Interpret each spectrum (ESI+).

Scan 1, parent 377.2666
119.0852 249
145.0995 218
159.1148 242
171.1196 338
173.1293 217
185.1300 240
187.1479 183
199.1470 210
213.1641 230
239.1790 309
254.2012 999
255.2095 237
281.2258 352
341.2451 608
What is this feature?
The ion is C23H37O4+. Class: Steroids and steroid derivatives. Confidence 0.99. RT = 312 s.
Annotated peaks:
  119.0852 C9H11+
  145.0995 C11H13+
  159.1148 C12H15+
  185.1300 C14H17+ (C9H20O4 lost)
  187.1479 C14H19+ (C9H18O4 lost)
  199.1470 C15H19+ (C8H18O4 lost)
  213.1641 C16H21+ (C7H16O4 lost)
  255.2095 C19H27+ (C4H10O4 lost)
  281.2258 C21H29+ (C2H8O4 lost)
  341.2451 C23H33O2+ (2 H2O lost)

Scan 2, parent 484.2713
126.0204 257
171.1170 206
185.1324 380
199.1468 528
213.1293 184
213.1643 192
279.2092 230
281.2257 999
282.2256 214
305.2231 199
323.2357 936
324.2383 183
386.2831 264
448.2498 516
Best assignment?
The ion is C25H42NO6S+. Class: Steroids and steroid derivatives. Confidence 1.00. RT = 219 s.
Annotated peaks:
  126.0204 C2H8NO3S+
  171.1170 C13H15+
  185.1324 C14H17+
  199.1468 C15H19+
  213.1293 C12H21OS+
  282.2256 C17H32NS+
  305.2231 C23H29+ (C2H13NO6S lost)
  448.2498 C25H38NO4S+ (2 H2O lost)

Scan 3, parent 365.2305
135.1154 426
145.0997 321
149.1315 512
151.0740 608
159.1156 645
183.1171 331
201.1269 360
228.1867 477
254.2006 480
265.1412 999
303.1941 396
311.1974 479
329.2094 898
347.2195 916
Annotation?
The ion is C21H33O5+. Confidence 0.99. RT = 268 s.
Annotated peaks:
  135.1154 C10H15+
  145.0997 C11H13+
  149.1315 C11H17+
  151.0740 C9H11O2+
  159.1156 C12H15+
  183.1171 C14H15+ (C7H18O5 lost)
  201.1269 C14H17O+ (C7H16O4 lost)
  265.1412 C15H21O4+ (C6H12O lost)
  303.1941 C19H27O3+ (C2H6O2 lost)
  311.1974 C21H27O2+ (3 H2O lost)
  329.2094 C21H29O3+ (2 H2O lost)
  347.2195 C21H31O4+ (H2O lost)
Possible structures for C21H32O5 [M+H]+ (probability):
  0.25 Tetrahydrocortisone, CC12CCC(O)CC1CCC1C2C(=O)CC2(C)C1CCC2(O)C(=O)CO
  0.23 3a,11b,21-Trihydroxy-20-oxo-5b-pregnan-18-al, CC12CCC(O)CC1CCC1C2C(O)CC2(C=O)C(C(=O)CO)CCC12
  0.52 something else

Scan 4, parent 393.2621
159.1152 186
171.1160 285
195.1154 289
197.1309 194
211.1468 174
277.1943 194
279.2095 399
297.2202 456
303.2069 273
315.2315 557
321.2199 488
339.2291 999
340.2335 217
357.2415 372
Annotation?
The ion is C23H37O5+. Confidence 0.93. RT = 263 s.
Annotated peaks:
  159.1152 C12H15+
  171.1160 C13H15+
  195.1154 C15H15+ (C8H22O5 lost)
  197.1309 C15H17+ (C8H20O5 lost)
  211.1468 C16H19+ (C7H18O5 lost)
  277.1943 C21H25+ (C2H12O5 lost)
  279.2095 C21H27+ (C2H10O5 lost)
  297.2202 C21H29O+ (C2H8O4 lost)
  303.2069 C23H27+ (H10O5 lost)
  315.2315 C21H31O2+ (C2H6O3 lost)
  321.2199 C23H29O+ (H8O4 lost)
  339.2291 C23H31O2+ (3 H2O lost)
  357.2415 C23H33O3+ (2 H2O lost)

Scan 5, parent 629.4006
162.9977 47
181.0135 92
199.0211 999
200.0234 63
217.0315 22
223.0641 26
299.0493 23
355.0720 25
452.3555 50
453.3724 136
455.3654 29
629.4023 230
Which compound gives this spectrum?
Ion C35H58NaO8+, likely [M+Na]+ of C35H58O8; structure open. Confidence 0.93. RT = 488 s.
Annotated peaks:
  162.9977 C6H4NaO4+
  181.0135 C8H5O5+
  629.4023 C35H58NaO8+ precursor
Possible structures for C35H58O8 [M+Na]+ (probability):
  0.14 Cc1c(C)c2c(c(C)c1OC1OC(C(=O)O)C(O)C(O)C1O)CCC(C)(CCCC(C)CCCC(C)CCCC(C)C)O2 (in silico)
  0.86 something else

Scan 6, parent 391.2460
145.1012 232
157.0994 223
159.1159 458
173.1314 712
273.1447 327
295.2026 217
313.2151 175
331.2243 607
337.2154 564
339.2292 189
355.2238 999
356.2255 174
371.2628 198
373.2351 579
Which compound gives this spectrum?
The ion is C23H35O5+. Confidence 1.00. RT = 259 s.
Annotated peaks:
  145.1012 C11H13+
  157.0994 C12H13+
  159.1159 C12H15+
  173.1314 C13H17+
  273.1447 C17H21O3+ (C6H14O2 lost)
  295.2026 C21H27O+ (C2H8O4 lost)
  313.2151 C21H29O2+ (C2H6O3 lost)
  331.2243 C21H31O3+ (C2H4O2 lost)
  337.2154 C23H29O2+ (3 H2O lost)
  355.2238 C23H31O3+ (2 H2O lost)
  373.2351 C23H33O4+ (H2O lost)

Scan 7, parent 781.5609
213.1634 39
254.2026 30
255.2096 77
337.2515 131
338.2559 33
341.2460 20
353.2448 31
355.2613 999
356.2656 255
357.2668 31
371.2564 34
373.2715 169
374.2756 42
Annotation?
The ion is C48H77O8+. Confidence 0.99. RT = 305 s.
Annotated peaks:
  255.2096 C19H27+
  337.2515 C24H33O+
  355.2613 C24H35O2+
  373.2715 C24H37O3+

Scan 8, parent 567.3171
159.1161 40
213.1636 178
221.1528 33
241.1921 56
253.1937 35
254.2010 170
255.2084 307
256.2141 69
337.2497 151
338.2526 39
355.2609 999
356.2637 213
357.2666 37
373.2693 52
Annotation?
The ion is C30H47O10+. Class: Steroids and steroid derivatives. Confidence 1.00. RT = 290 s.
Annotated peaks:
  159.1161 C12H15+
  213.1636 C16H21+
  241.1921 C18H25+
  255.2084 C19H27+
  337.2497 C24H33O+
  355.2609 C24H35O2+
  373.2693 C24H37O3+ (C6H10O7 lost)

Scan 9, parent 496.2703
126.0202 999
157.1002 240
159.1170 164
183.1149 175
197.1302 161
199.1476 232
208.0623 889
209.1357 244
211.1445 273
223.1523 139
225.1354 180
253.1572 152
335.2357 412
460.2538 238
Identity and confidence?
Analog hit: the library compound | CC(CCC(=O)NCCS(=O)(=O)O)C1C(O)CC2C3C(O)CC4CC(O)CCC4(C)C3CCC21C | [M+H-H2O]+ | delta -2.0157 | -H2. (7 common, 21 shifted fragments) That gives C26H42NO6S+. The link is tentative. RT = 215 s.
Annotated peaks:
  126.0202 C2H8NO3S+
  157.1002 C12H13+
  159.1170 C12H15+
  183.1149 C14H15+
  197.1302 C15H17+
  199.1476 C15H19+
  208.0623 C7H14NO4S+
  460.2538 C26H38NO4S+ (2 H2O lost)

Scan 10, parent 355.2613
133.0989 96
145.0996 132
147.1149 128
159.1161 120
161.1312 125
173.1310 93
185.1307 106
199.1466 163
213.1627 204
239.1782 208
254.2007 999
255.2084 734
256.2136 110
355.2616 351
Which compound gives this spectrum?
The ion is C24H35O2+. Class: Steroids and steroid derivatives. Confidence 1.00. RT = 296 s.
Annotated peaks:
  133.0989 C10H13+
  145.0996 C11H13+
  147.1149 C11H15+
  159.1161 C12H15+ (C12H20O2 lost)
  161.1312 C12H17+ (C12H18O2 lost)
  173.1310 C13H17+ (C11H18O2 lost)
  185.1307 C14H17+ (C10H18O2 lost)
  199.1466 C15H19+ (C9H16O2 lost)
  213.1627 C16H21+ (C8H14O2 lost)
  239.1782 C18H23+ (C6H12O2 lost)
  255.2084 C19H27+ (C5H8O2 lost)
  355.2616 C24H35O2+ precursor

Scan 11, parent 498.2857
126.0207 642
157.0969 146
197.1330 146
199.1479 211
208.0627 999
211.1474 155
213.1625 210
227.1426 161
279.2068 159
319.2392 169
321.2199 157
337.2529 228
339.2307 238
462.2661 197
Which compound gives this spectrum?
The ion is C26H44NO6S+. Class: Steroids and steroid derivatives. Confidence 0.97. RT = 220 s.
Annotated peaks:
  126.0207 C2H8NO3S+
  199.1479 C15H19+
  208.0627 C7H14NO4S+
  211.1474 C16H19+
  213.1625 C16H21+
  227.1426 C16H19O+
  319.2392 C24H31+ (C2H13NO6S lost)
  462.2661 C26H40NO4S+ (2 H2O lost)

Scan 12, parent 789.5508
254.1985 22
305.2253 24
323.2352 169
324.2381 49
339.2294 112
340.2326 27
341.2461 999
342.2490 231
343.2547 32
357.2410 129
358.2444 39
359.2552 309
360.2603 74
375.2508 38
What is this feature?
The ion is C46H77O10+. Class: Steroids and steroid derivatives. Confidence 1.00. RT = 277 s.
Annotated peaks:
  323.2352 C23H31O+
  339.2294 C23H31O2+
  341.2461 C23H33O2+
  357.2410 C23H33O3+
  359.2552 C23H35O3+
Possible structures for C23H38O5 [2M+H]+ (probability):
  0.30 Norcholic acid, CC(CC(=O)O)C1CCC2C3C(O)CC4CC(O)CCC4(C)C3CC(O)C12C
  0.15 Noravicholic acid, CC(CC(=O)O)C1C(O)CC2C3C(O)CC4CC(O)CCC4(C)C3CCC21C
  0.55 something else

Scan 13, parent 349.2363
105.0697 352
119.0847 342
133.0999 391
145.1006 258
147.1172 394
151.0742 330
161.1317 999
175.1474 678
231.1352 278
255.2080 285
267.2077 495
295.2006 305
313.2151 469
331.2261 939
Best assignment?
The ion is C21H33O4+. Confidence 0.99. RT = 261 s.
Annotated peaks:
  105.0697 C8H9+
  119.0847 C9H11+
  133.0999 C10H13+
  145.1006 C11H13+
  147.1172 C11H15+
  151.0742 C9H11O2+ (C12H22O2 lost)
  161.1317 C12H17+ (C9H16O4 lost)
  175.1474 C13H19+ (C8H14O4 lost)
  231.1352 C15H19O2+ (C6H14O2 lost)
  255.2080 C19H27+ (C2H6O4 lost)
  267.2077 C20H27+ (CH6O4 lost)
  313.2151 C21H29O2+ (2 H2O lost)
  331.2261 C21H31O3+ (H2O lost)

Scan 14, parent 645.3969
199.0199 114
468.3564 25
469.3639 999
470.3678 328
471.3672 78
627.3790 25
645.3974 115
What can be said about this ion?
Ion C35H58NaO9+, likely [M+Na]+ of C35H58O9; structure open. Confidence 0.98. RT = 403 s.
Annotated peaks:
  199.0199 C6H8NaO6+
  469.3639 C29H50NaO3+ (C6H8O6 lost)
  645.3974 C35H58NaO9+ precursor

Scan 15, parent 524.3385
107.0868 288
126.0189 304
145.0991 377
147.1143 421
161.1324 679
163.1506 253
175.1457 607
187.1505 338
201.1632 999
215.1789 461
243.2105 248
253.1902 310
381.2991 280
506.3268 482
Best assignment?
The ion is C29H50NO5S+. Class: Steroids and steroid derivatives. Confidence 0.97. RT = 320 s.
Annotated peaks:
  107.0868 C8H11+
  126.0189 C5H4NO3+
  145.0991 C11H13+
  147.1143 C11H15+
  161.1324 C12H17+
  175.1457 C13H19+
  187.1505 C11H23S+
  201.1632 C15H21+
  215.1789 C16H23+
  381.2991 C23H41O4+ (C6H9NOS lost)
  506.3268 C29H48NO4S+ (H2O lost)
Possible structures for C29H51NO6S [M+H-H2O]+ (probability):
  0.43 3alpha,7alpha-dihydroxy-5beta-cholestan-26-oyl taurine, CC(CCCC(C)C1CCC2C3C(O)CC4CC(O)CCC4(C)C3CCC12C)C(=O)NCCS(=O)(=O)O
  0.57 something else

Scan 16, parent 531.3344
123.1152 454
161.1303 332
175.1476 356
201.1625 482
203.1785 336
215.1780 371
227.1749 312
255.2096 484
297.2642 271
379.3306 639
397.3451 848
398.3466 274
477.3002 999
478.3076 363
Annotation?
Ion C28H51O7S+, likely [M+H]+ of C28H50O7S; structure open. Class: Steroids and steroid derivatives. Confidence 0.92. RT = 344 s.
Annotated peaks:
  123.1152 C9H15+
  161.1303 C12H17+
  175.1476 C13H19+
  201.1625 C15H21+
  203.1785 C15H23+
  215.1780 C16H23+
  255.2096 C19H27+
  397.3451 C25H49OS+ (C3H2O6 lost)
  477.3002 C28H45O4S+ (3 H2O lost)

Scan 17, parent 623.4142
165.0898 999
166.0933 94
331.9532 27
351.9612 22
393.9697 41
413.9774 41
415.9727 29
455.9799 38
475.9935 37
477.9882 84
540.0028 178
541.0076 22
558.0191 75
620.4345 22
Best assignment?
Ion C35H59O9+, likely [M+H]+ of C35H58O9; structure open. Confidence 0.92. RT = 411 s.
Annotated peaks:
  165.0898 C10H13O2+

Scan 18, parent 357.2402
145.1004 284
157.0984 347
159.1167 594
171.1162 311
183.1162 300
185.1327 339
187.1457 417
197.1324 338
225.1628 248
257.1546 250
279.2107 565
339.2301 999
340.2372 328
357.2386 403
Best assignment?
Level 3: related to the [M+H-2H2O]+ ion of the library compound, CC(CC(=O)O)C1CCC2C3C(O)CC4CC(O)CCC4(C)C3CC(O)C12C, with -H2 (-2.0157 Da). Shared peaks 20, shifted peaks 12. Ion formula C23H33O3+. The formula is firmer than the structure. RT = 273 s.
Annotated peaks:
  145.1004 C11H13+
  159.1167 C12H15+ (C11H18O3 lost)
  171.1162 C13H15+ (C10H18O3 lost)
  183.1162 C14H15+ (C9H18O3 lost)
  185.1327 C14H17+ (C9H16O3 lost)
  187.1457 C14H19+ (C9H14O3 lost)
  197.1324 C15H17+ (C8H16O3 lost)
  225.1628 C17H21+ (C6H12O3 lost)
  257.1546 C17H21O2+ (C6H12O lost)
  279.2107 C21H27+ (C2H6O3 lost)
  339.2301 C23H31O2+ (H2O lost)
  357.2386 C23H33O3+ precursor

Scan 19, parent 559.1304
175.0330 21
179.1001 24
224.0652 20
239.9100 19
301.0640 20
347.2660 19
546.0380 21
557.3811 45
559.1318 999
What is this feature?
No confident match or formula. RT = 460 s

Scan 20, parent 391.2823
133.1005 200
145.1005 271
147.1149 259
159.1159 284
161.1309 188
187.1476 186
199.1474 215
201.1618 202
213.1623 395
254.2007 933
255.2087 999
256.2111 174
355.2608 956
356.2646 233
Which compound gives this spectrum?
Level 2: C24H40O5 | [M+H-H2O]+ | CC(CCC(=O)O)C1C(O)CC2C3C(O)CC4CC(O)CCC4(C)C3CCC21C. RT = 297 s.
Annotated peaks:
  133.1005 C10H13+
  145.1005 C11H13+
  147.1149 C11H15+
  159.1159 C12H15+
  161.1309 C12H17+
  187.1476 C14H19+
  199.1474 C15H19+ (C9H20O4 lost)
  201.1618 C15H21+ (C9H18O4 lost)
  213.1623 C16H21+ (C8H18O4 lost)
  255.2087 C19H27+ (C5H12O4 lost)
  355.2608 C24H35O2+ (2 H2O lost)

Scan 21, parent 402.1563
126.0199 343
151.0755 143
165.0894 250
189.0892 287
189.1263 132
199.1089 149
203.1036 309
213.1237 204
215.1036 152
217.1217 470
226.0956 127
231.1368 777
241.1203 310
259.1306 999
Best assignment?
Ion C18H28NO7S+, likely [M+H]+ of C18H27NO7S; structure open. Confidence 0.92. RT = 216 s.
Annotated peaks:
  151.0755 C9H11O2+
  165.0894 C10H13O2+
  189.0892 C12H13O2+
  189.1263 C13H17O+
  199.1089 C14H15O+
  203.1036 C13H15O2+ (C5H13NO5S lost)
  215.1036 C14H15O2+ (C4H13NO5S lost)
  217.1217 C14H17O2+ (C4H11NO5S lost)
  231.1368 C15H19O2+ (C3H9NO5S lost)
  241.1203 C16H17O2+ (C2H11NO5S lost)
  259.1306 C16H19O3+ (C2H9NO4S lost)

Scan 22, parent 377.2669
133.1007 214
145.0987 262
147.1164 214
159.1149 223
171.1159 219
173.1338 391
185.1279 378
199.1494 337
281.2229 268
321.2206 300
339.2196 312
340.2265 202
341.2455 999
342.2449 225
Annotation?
The ion is C23H37O4+. Class: Steroids and steroid derivatives. Confidence 0.98. RT = 260 s.
Annotated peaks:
  133.1007 C10H13+
  145.0987 C11H13+
  147.1164 C11H15+
  159.1149 C12H15+
  171.1159 C13H15+
  199.1494 C15H19+ (C8H18O4 lost)
  281.2229 C21H29+ (C2H8O4 lost)
  341.2455 C23H33O2+ (2 H2O lost)

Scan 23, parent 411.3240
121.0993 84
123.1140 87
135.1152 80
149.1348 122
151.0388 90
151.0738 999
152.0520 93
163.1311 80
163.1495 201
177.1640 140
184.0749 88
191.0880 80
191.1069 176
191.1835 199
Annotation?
Ion C28H43O2+, likely [M+H]+ of C28H42O2; structure open. Confidence 0.98. RT = 431 s.
Annotated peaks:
  121.0993 C9H13+
  135.1152 C10H15+
  151.0738 C9H11O2+
  177.1640 C13H21+
  191.1069 C12H15O2+
Possible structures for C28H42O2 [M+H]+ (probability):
  0.35 beta-Tocotrienol, CC(C)=CCCC(C)=CCCC(C)=CCCC1(C)CCc2c(C)c(O)cc(C)c2O1
  0.15 CC(=CCCC(C)=CCCC1(C)CCc2cc(O)c(C)c(C)c2O1)CC=CC(C)C
  0.11 gamma-Tocotrienol, CC(C)=CCCC(C)=CCCC(C)=CCCC1(C)CCc2cc(O)c(C)c(C)c2O1
  0.07 CC(C)=CCCC(C)=CCCC(C)=CCCC1(C)CCc2c(cc(C)c(O)c2C)O1
  0.07 CC(=CCCC(C)=CCCC1(C)CCc2c(C)c(O)cc(C)c2O1)CC=CC(C)C
  0.25 something else

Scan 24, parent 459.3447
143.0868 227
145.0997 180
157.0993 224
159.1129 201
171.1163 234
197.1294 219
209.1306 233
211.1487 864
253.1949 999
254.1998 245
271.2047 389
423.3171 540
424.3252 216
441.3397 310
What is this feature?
The ion is C29H47O4+. Class: Steroids and steroid derivatives. Confidence 0.95. RT = 305 s.
Annotated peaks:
  145.0997 C11H13+
  157.0993 C12H13+
  171.1163 C13H15+
  197.1294 C15H17+
  209.1306 C16H17+
  211.1487 C16H19+
  253.1949 C19H25+
  271.2047 C19H27O+ (C10H20O3 lost)

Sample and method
Source given for the study: animalia
MS platform: maXis
Preparation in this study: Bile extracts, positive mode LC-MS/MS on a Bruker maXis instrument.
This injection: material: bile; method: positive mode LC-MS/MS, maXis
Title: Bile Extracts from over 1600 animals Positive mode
Keywords: Bile Acids, Animals, Bile Salts
